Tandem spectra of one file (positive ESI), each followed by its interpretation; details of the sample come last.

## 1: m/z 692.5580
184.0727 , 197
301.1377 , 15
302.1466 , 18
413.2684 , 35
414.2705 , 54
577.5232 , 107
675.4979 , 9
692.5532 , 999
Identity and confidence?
ether phosphatidylcholine; PC O-30:0; C38H78NO7P; [M+H]+. Eluted at 384 s.
Peak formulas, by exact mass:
- 184.0727 = C5H15NO4P+
- 413.2684 = C19H42O7P+
- 692.5532 = precursor

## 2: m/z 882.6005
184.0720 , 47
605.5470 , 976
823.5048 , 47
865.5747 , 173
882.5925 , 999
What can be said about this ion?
Fragments are those of a phosphatidylinositol. Mass fits PI 36:1, C45H85O13P, as [M+NH4]+. Eluted at 383 s.
Peak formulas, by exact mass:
- 605.5470 = C39H73O4+

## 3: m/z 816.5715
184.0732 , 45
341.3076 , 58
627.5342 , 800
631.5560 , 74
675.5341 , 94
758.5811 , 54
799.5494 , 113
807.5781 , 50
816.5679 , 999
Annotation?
PG 38:4, C44H79O10P, [M+NH4]+; phosphatidylglycerol (or its isomer BMP) by its class-specific fragments. Eluted at 365 s.
Peak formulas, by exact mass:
- 627.5342 = C41H71O4+
- 675.5341 = C38H76O7P+
- 799.5494 = C44H80O10P+ (loss of NH3)
- 816.5679 = precursor

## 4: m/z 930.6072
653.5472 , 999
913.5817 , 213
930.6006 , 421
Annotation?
[M+NH4]+ of PI 40:5, C49H85O13P (rule-based lipid annotation). Eluted at 360 s.
Peak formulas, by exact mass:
- 913.5817 = C49H86O13P+ (loss of NH3)
- 930.6006 = precursor

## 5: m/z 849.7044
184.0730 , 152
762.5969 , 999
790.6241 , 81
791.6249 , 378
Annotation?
Ion formula C47H98N2O8P+; adduct and structure open. Estimated probability 0.96. Eluted at 434 s.
Peak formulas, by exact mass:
- 184.0730 = C5H15NO4P+
- 762.5969 = C42H85NO8P+ (loss of C5H13N)
- 791.6249 = C43H88N2O8P+ (loss of C4H10)

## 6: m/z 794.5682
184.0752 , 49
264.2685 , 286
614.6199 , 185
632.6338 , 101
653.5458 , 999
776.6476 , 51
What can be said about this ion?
Fragments are those of a phosphatidylethanolamine. Mass fits PE 40:5, C45H80NO8P, as [M+H]+. Eluted at 436 s.
Peak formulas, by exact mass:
- 264.2685 = C18H34N+

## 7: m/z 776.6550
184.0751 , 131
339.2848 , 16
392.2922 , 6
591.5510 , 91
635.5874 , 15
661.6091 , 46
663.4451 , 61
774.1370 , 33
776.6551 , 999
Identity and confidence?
ether phosphatidylcholine; PC O-36:0; C44H90NO7P; [M+H]+. Eluted at 494 s.
Peak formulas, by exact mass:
- 184.0751 = C12H10NO+
- 392.2922 = C20H43NO4P+
- 591.5510 = C35H76O4P+
- 776.6551 = precursor

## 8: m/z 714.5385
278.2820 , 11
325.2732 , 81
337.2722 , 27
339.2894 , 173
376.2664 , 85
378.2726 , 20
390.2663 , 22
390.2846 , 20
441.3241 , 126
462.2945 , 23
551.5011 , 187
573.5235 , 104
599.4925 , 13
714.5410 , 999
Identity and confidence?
Likely formula C40H76NO7P ([M+H]+, ion C40H77NO7P+). Estimated probability 0.91. Eluted at 420 s.
Peak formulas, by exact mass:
- 325.2732 = C20H37O3+
- 337.2722 = C21H37O3+
- 339.2894 = C21H39O3+
- 390.2663 = C23H36NO4+
- 551.5011 = C35H67O4+
- 573.5235 = C38H69O3+
- 714.5410 = precursor

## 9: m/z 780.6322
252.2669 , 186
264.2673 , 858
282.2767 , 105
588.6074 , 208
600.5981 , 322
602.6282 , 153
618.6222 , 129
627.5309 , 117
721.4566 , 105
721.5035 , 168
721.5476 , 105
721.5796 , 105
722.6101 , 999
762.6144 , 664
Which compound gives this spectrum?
Level 3: HexCer 18:1;O2/22:2 | C46H85NO8 | [M+H]+. Eluted at 421 s.
Peak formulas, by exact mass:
- 264.2673 = C18H34N+
- 588.6074 = C40H78NO+
- 618.6222 = C41H80NO2+
- 722.6101 = C44H82O7+•

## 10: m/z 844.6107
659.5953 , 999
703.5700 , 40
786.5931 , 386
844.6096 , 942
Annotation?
Ion formula C46H87NO10P+; adduct and structure open. Estimated probability 1.00. Eluted at 421 s.
Peak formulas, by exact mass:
- 659.5953 = C43H79O4+
- 844.6096 = precursor

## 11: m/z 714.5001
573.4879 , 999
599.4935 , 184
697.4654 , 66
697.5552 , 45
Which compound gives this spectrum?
[M+H]+ of PE 34:3, C39H72NO8P. Estimated probability 0.93. Eluted at 361 s.
Peak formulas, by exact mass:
- 573.4879 = C37H65O4+
- 599.4935 = C38H65NO4+•

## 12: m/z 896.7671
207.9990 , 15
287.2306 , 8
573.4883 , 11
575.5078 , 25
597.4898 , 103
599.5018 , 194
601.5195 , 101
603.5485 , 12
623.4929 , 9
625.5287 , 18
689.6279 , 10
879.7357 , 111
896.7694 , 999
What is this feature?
Ion formula C57H102NO6+; adduct and structure open. Likely class: Glycerolipids. Estimated probability 0.99. Eluted at 605 s.
Peak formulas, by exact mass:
- 573.4883 = C37H65O4+
- 575.5078 = C40H65NO+•
- 597.4898 = C39H65O4+
- 599.5018 = C39H67O4+
- 601.5195 = C39H69O4+
- 603.5485 = C43H71O+
- 896.7694 = precursor

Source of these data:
Organism or sample type: Mus musculus
Study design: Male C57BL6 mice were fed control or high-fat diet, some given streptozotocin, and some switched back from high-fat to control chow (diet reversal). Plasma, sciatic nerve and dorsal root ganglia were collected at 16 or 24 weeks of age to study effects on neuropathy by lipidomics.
Run details: treatment: control diet; material: dorsal root ganglia; time: 16 weeks of age; strain: C57BL/6
Dataset: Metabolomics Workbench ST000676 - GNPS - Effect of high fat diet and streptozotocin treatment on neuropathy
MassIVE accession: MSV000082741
